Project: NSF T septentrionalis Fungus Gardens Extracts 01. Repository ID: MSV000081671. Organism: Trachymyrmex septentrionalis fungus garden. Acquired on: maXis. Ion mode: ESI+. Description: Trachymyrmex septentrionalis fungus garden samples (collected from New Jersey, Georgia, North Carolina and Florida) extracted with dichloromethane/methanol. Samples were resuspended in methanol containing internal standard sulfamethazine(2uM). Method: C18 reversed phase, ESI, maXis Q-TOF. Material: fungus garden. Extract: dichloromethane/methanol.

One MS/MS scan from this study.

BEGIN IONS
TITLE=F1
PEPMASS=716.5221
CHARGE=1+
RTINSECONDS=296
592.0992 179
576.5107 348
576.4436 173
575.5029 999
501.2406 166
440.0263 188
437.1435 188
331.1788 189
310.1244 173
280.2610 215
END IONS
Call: Lipid: PE 34:2 (C39H74NO8P, [M+H]+). Sum composition; the individual chains are not resolved.
Annotated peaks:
331.1788 C19H25NO4+•
575.5029 C37H67O4+
576.5107 C33H71NO4P+
